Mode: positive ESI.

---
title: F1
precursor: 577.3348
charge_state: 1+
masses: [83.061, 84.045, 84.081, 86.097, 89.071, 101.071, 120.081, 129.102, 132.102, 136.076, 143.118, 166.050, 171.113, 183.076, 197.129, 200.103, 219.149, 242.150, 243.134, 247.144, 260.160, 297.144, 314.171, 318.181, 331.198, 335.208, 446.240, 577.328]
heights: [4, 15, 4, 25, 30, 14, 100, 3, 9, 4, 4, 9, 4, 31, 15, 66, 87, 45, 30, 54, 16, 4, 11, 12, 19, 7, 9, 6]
annotation: [null, "C4H6NO+", null, "C5H12N+", "C3H9N2O+", "C4H9N2O+", "C8H10N+", null, "C6H14NO2+", null, null, "C8H8NO3+", null, "C8H11N2O3+", "C10H17N2O2+", "C8H14N3O3+", "C13H19N2O+", "C11H20N3O3+", "C11H19N2O4+", "C14H19N2O2+", "C11H22N3O4+", null, "C14H24N3O5+", "C17H24N3O3+", "C14H27N4O5+", null, "C22H32N5O5+", "precursor"]
Annotation: Ion C28H45N6O7+, likely [M+H]+ of C28H44N6O7; structure open. Class: Carboxylic acids and derivatives. Estimated probability 0.99. RT = 276 s

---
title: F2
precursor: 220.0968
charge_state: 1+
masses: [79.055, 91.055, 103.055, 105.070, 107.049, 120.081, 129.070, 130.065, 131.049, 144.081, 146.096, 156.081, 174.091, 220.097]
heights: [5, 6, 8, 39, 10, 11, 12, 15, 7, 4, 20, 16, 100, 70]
annotation: ["C6H7+", "C7H7+", "C8H7+", "C8H9+", "C7H7O+", "C8H10N+", "C10H9+ loss of C2H5NO3", "C9H8N+ loss of C3H6O3", "C9H7O+ loss of C3H7NO2", null, "C10H12N+ loss of C2H2O3", "C11H10N+ loss of CH2O2 + H2O", "C11H12NO+ loss of CH2O2", "precursor"]
Annotation: Ion formula C12H14NO3+; adduct and structure open. Class: Carboxylic acids and derivatives. Estimated probability 0.98. RT = 274 s

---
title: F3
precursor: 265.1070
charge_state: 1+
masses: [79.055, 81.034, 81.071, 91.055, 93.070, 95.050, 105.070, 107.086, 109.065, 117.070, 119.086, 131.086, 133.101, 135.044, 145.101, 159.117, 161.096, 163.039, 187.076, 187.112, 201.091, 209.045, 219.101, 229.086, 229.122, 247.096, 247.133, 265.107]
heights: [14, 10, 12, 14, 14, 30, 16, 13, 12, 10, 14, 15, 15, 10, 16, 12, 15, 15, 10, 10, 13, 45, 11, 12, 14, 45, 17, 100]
annotation: ["C6H7+", "C5H5O+", "C6H9+", "C7H7+", "C7H9+", "C6H7O+", "C8H9+", "C8H11+", "C7H9O+", "C9H9+", "C9H11+", null, null, "C8H7O2+", null, "C12H15+", "C11H13O+", "C9H7O3+", "C12H11O2+ loss of C2H6O3", "C13H15O+ loss of CH2O4", "C13H13O2+ loss of CH2O2 + H2O", "C10H9O5+ loss of C4H8", "C13H15O3+ loss of CH2O2", "C14H13O3+ loss of 2 H2O", null, "C14H15O4+ loss of H2O", null, "precursor"]
Annotation: The ion is best explained as C14H17O5+. RT = 273 s

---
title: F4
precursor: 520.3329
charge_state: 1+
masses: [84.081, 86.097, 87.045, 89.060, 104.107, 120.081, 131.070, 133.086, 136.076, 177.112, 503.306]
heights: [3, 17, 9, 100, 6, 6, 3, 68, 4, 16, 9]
annotation: [null, null, "C4H7O2+", "C4H9O2+", null, null, null, null, null, "C8H17O4+", "C22H47O12+ loss of NH3"]
Annotation: Ion formula C22H50NO12+; adduct and structure open. Class: Organooxygen compounds. Estimated probability 0.98. RT = 254 s

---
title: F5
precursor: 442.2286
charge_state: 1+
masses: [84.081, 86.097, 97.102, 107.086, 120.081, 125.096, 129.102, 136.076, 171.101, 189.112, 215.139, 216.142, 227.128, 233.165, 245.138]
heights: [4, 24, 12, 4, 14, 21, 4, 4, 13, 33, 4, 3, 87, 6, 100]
annotation: [null, null, "C7H13+", "C8H11+", null, "C8H13O+", null, null, "C9H15O3+", "C9H17O4+", null, null, "C12H19O4+", null, "C12H21O5+"]
Annotation: Ion formula C18H36NO11+; adduct and structure open. Estimated probability 1.00. RT = 264 s

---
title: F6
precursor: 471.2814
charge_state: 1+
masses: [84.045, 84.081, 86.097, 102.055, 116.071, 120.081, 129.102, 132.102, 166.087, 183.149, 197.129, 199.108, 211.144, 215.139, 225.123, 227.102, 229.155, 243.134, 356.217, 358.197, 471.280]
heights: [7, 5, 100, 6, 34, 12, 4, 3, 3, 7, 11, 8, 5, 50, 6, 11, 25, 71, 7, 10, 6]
annotation: ["C4H6NO+", "C5H10N+", "C5H12N+", "C4H8NO2+", "C5H10NO2+", "C8H10N+", "C6H13N2O+", null, null, "C10H19N2O+", "C10H17N2O2+", "C9H15N2O3+", "C11H19N2O2+", "C10H19N2O3+", "C11H17N2O3+", "C10H15N2O4+", "C11H21N2O3+", "C11H19N2O4+", null, "C16H28N3O6+", "precursor"]
Annotation: Ion C22H39N4O7+, likely [M+H]+ of C22H38N4O7; structure open. Estimated probability 0.95. RT = 269 s

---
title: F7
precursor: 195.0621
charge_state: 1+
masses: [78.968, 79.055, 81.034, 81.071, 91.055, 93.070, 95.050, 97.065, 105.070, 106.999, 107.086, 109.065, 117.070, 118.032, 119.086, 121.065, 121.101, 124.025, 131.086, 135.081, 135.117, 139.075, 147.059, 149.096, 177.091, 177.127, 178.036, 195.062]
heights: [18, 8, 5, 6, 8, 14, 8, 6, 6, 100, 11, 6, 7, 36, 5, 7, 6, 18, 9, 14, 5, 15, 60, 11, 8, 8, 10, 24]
annotation: ["CH3S2+", "C6H7+", "C5H5O+", "C6H9+", null, null, "C6H7O+", "C6H9O+ loss of H6N2S2", null, "C3H7S2+ loss of C3H8N2O", null, null, null, "C4H8NOS+ loss of C2H7NS", null, null, null, "C3H10NS2+ loss of C3H5NO", null, null, null, null, "C5H11N2OS+ loss of CH4S", null, null, null, "C6H12NOS2+ loss of NH3", "precursor"]
Annotation: Ion C6H15N2OS2+, likely [M+H]+ of C6H14N2OS2; structure open. Class: Carboxylic acids and derivatives. Estimated probability 0.94. RT = 280 s.
Possible structures for C6H14N2OS2 [M+H]+ (probability): CSSCCNC(=O)CCN (in silico) (21%); other (79%)

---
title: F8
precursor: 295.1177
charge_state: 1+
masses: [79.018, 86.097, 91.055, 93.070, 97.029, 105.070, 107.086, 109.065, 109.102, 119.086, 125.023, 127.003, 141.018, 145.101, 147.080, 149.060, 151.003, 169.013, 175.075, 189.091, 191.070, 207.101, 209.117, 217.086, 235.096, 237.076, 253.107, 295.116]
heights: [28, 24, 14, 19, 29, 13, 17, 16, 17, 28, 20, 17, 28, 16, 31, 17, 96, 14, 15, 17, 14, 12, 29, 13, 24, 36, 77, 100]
annotation: ["C5H3O+", null, "C7H7+", "C7H9+", "C5H5O2+", "C8H9+", "C8H11+", "C7H9O+", "C8H13+", "C9H11+", "C6H5O3+", "C5H3O4+", "C6H5O4+", null, "C10H11O+", "C9H9O2+", null, "C7H5O5+", "C11H11O2+", "C12H13O2+", "C11H11O3+", "C12H15O3+ loss of C3H4O3", "C12H17O3+ loss of C3H2O3", "C13H13O3+ loss of C2H6O3", "C13H15O4+ loss of C2H4O2", "C12H13O5+ loss of C3H6O", "C13H17O5+ loss of C2H2O", "precursor"]
Annotation: Formula C15H18O6 ([M+H]+), rings plus double bonds: 7. No structure assigned. RT = 261 s

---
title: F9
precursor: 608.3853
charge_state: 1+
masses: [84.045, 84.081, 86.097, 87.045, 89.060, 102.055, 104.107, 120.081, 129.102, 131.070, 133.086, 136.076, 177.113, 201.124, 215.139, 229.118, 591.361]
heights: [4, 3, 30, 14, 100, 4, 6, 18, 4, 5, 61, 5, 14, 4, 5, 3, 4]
annotation: [null, null, null, "C4H7O2+", "C4H9O2+", null, null, null, null, "C6H11O3+", null, null, "C8H17O4+", null, null, null, "C26H55O14+ loss of NH3"]
Annotation: Ion formula C26H58NO14+; adduct and structure open. Class: Organooxygen compounds. Estimated probability 0.99. RT = 274 s

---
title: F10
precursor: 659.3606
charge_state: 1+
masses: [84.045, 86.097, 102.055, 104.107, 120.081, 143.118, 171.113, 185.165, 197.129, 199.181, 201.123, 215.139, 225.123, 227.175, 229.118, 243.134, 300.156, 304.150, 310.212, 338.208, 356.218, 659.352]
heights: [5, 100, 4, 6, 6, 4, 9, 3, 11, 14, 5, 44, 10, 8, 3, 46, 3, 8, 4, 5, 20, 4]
annotation: ["C4H6NO+", "C5H12N+", "C4H8NO2+", "C5H14NO+", "C8H10N+", null, "C8H15N2O2+", null, "C10H17N2O2+", "C11H23N2O+", "C9H17N2O3+", "C10H19N2O3+", "C11H17N2O3+", "C12H23N2O2+", null, "C11H19N2O4+", null, "C12H22N3O6+", null, "C17H28N3O4+", "C17H30N3O5+", null]
Annotation: Ion C29H51N6O11+, likely [M+H]+ of C29H50N6O11; structure open. Estimated probability 0.97. RT = 267 s

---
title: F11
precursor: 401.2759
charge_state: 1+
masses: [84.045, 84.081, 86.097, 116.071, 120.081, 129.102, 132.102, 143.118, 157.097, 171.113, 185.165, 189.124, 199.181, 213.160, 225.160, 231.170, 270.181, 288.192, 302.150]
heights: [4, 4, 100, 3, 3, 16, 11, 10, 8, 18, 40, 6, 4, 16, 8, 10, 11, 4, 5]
annotation: [null, "C5H10N+", "C5H12N+", null, null, "C6H13N2O+", "C6H14NO2+", "C7H15N2O+", "C7H13N2O2+", "C8H15N2O2+", "C10H21N2O+", "C8H17N2O3+", "C11H23N2O+", "C11H21N2O2+", "C12H21N2O2+", "C11H23N2O3+", "C13H24N3O3+", null, null]
Annotation: Ion C19H37N4O5+, likely [M+H]+ of C19H36N4O5; structure open. Class: Polypeptides. Estimated probability 0.97. RT = 269 s

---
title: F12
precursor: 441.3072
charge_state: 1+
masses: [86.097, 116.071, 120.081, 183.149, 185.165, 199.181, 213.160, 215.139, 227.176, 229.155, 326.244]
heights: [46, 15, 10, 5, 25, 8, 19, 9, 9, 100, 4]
annotation: ["C5H12N+", "C5H10NO2+", "C8H10N+", "C10H19N2O+", "C10H21N2O+", "C11H23N2O+", "C11H21N2O2+", "C10H19N2O3+", "C12H23N2O2+", "C11H21N2O3+", "C17H32N3O3+"]
Annotation: Ion C22H41N4O5+, likely [M+H]+ of C22H40N4O5; structure open. Estimated probability 0.99. RT = 279 s

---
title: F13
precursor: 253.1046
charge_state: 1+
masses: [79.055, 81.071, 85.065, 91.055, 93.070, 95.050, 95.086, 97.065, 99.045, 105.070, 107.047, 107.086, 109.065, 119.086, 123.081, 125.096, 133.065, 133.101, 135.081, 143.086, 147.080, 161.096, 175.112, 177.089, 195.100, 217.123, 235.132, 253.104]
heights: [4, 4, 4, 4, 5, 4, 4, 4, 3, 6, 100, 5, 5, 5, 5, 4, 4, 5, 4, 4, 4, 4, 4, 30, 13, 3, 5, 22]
annotation: [null, "C6H9+", null, "C7H7+", "C7H9+", null, null, "C6H9O+", null, "C8H9+", "C5H8NaO+", "C8H11+", "C7H9O+", "C9H11+", null, null, null, null, "C9H11O+", null, null, null, null, "C9H14NaO2+ loss of C2H4O3", "C9H16NaO3+ loss of C2H2O2", null, null, "precursor"]
Annotation: Ion formula C11H18NaO5+; adduct and structure open. Another ion of the same compound would help confirm this. Estimated probability 0.96. RT = 277 s

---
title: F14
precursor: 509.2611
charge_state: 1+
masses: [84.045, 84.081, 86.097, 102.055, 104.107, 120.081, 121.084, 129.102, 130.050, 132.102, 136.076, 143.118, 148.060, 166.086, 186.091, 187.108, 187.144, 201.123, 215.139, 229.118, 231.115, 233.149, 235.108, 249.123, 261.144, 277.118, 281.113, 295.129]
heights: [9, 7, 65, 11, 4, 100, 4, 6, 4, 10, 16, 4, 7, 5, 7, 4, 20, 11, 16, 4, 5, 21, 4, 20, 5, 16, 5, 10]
annotation: ["C4H6NO+", "C5H10N+", "C5H12N+", "C4H8NO2+", null, "C8H10N+", null, "C6H13N2O+", "C5H8NO3+", "C6H14NO2+", "C8H10NO+", null, "C5H10NO4+", "C9H12NO2+", "C12H12NO+", "C8H15N2O3+", "C9H19N2O2+", "C9H17N2O3+", "C10H19N2O3+", "C10H17N2O4+", null, "C10H21N2O4+", "C12H15N2O3+", "C13H17N2O3+", "C11H21N2O5+", "C14H17N2O4+", "C13H17N2O5+", "C14H19N2O5+"]
Annotation: Ion C24H37N4O8+, likely [M+H]+ of C24H36N4O8; structure open. Estimated probability 0.91. RT = 253 s

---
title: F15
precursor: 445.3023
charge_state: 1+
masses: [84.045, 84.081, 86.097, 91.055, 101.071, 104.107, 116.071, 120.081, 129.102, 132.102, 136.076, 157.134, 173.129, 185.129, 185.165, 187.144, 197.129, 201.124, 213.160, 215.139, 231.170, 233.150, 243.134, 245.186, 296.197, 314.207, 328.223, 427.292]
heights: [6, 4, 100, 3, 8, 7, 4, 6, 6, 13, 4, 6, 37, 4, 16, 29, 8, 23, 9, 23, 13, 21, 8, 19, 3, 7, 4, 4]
annotation: ["C4H6NO+", "C5H10N+", "C5H12N+", null, "C4H9N2O+", "C5H14NO+", null, "C8H10N+", "C6H13N2O+", "C6H14NO2+", "C8H10NO+", "C8H17N2O+", "C8H17N2O2+", null, "C10H21N2O+", "C9H19N2O2+", "C10H17N2O2+", "C9H17N2O3+", "C11H21N2O2+", "C10H19N2O3+", "C11H23N2O3+", "C10H21N2O4+", "C11H19N2O4+", "C12H25N2O3+", null, null, "C16H30N3O4+", null]
Annotation: Ion C21H41N4O6+, likely [M+H]+ of C21H40N4O6; structure open. Estimated probability 0.98. RT = 282 s

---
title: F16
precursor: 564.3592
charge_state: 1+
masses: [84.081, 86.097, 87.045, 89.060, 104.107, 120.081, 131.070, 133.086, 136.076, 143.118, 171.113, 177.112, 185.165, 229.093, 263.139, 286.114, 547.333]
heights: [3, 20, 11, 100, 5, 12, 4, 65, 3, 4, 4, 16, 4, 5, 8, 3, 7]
annotation: [null, null, "C4H7O2+", "C4H9O2+", null, null, "C6H11O3+", null, null, null, null, "C8H17O4+", null, "C7H17O8+", null, null, "C24H51O13+ loss of NH3"]
Annotation: Ion formula C24H54NO13+; adduct and structure open. Class: Organooxygen compounds. Estimated probability 1.00. RT = 264 s

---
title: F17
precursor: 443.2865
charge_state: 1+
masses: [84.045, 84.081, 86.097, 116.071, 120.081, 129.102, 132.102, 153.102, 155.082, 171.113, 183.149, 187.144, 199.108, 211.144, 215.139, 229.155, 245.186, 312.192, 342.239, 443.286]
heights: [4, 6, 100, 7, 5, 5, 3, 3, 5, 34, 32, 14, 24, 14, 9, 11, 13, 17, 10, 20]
annotation: ["C4H6NO+", "C5H10N+", "C5H12N+", "C5H10NO2+", "C8H10N+", "C6H13N2O+", null, null, "C7H11N2O2+", "C8H15N2O2+", "C10H19N2O+", "C9H19N2O2+", "C9H15N2O3+", "C11H19N2O2+", "C10H19N2O3+", "C11H21N2O3+", "C12H25N2O3+", "C15H26N3O4+", "C17H32N3O4+", "precursor"]
Annotation: Ion C21H39N4O6+, likely [M+H]+ of C21H38N4O6; structure open. Estimated probability 0.99. RT = 258 s

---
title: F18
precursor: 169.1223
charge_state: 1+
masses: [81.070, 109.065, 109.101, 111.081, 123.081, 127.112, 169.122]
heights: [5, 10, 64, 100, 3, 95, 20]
annotation: ["C6H9+ loss of C4H8O2", "C7H9O+ loss of C3H8O", "C8H13+ loss of C2H4O2", "C7H11O+ loss of C3H6O", null, "C8H15O+ loss of C2H2O", "precursor"]
Annotation: Ion formula C10H17O2+; adduct and structure open. Estimated probability 1.00. RT = 266 s

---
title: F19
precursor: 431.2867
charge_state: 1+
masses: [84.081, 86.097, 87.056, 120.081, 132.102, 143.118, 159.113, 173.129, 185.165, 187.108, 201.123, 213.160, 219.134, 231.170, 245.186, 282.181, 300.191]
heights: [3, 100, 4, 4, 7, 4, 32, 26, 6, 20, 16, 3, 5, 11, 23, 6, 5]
annotation: [null, "C5H12N+", null, "C8H10N+", "C6H14NO2+", "C7H15N2O+", "C7H15N2O2+", "C8H17N2O2+", "C10H21N2O+", "C8H15N2O3+", "C9H17N2O3+", null, "C9H19N2O4+", "C11H23N2O3+", "C12H25N2O3+", "C14H24N3O3+", "C14H26N3O4+"]
Annotation: Ion C20H39N4O6+, likely [M+H]+ of C20H38N4O6; structure open. Class: Polypeptides. Estimated probability 0.97. RT = 276 s

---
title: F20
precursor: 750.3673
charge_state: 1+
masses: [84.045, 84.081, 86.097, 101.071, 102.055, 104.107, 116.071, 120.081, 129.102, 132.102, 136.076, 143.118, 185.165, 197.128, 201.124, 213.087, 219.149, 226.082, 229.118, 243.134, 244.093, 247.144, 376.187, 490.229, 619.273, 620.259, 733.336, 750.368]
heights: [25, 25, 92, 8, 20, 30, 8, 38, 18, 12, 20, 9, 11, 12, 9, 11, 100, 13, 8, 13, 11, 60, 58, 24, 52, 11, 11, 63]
annotation: ["C4H6NO+", "C5H10N+", "C5H12N+", "C4H9N2O+", "C4H8NO2+", "C5H14NO+", "C5H10NO2+", "C8H10N+", "C6H13N2O+", "C6H14NO2+", "C8H10NO+", "C7H15N2O+", "C10H21N2O+", "C10H17N2O2+", "C9H17N2O3+", "C9H13N2O4+", "C13H19N2O+", "C9H12N3O4+", "C10H17N2O4+", "C11H19N2O4+", "C9H14N3O5+", "C14H19N2O2+", "C19H26N3O5+", "C22H36NO11+", "C28H39N6O10+", null, null, "precursor"]
Annotation: Ion C34H52N7O12+, likely [M+H]+ of C34H51N7O12; structure open. Estimated probability 0.99. RT = 262 s

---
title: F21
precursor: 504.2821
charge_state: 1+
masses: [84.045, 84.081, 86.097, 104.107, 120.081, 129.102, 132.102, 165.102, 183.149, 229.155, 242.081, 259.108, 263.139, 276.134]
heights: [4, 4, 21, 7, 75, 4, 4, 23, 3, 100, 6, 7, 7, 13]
annotation: [null, "C5H10N+", "C5H12N+", "C5H14NO+", "C8H10N+", "C6H13N2O+", "C6H14NO2+", "C9H13N2O+", null, "C11H21N2O3+", "C14H12NO3+", "C14H15N2O3+", "C14H19N2O3+", "C14H18N3O3+"]
Annotation: Ion formula C25H38N5O6+; adduct and structure open. Estimated probability 1.00. RT = 263 s

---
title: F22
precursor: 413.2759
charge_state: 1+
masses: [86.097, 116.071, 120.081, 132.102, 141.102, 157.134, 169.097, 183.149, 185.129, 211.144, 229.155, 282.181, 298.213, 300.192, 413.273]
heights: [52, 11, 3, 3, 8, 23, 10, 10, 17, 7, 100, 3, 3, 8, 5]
annotation: ["C5H12N+", "C5H10NO2+", null, null, "C7H13N2O+", "C8H17N2O+", "C8H13N2O2+", "C10H19N2O+", "C9H17N2O2+", "C11H19N2O2+", "C11H21N2O3+", null, null, "C14H26N3O4+", "precursor"]
Annotation: Ion C20H37N4O5+, likely [M+H]+ of C20H36N4O5; structure open. Class: Polypeptides. Estimated probability 0.99. RT = 271 s

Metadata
Source given for the study: environmental samples
Mass spectrometer: Q Exactive
This injection: method: positive mode; extract: PPL solid-phase extraction; setting: sea foam; material: seawater dissolved organic matter
Title: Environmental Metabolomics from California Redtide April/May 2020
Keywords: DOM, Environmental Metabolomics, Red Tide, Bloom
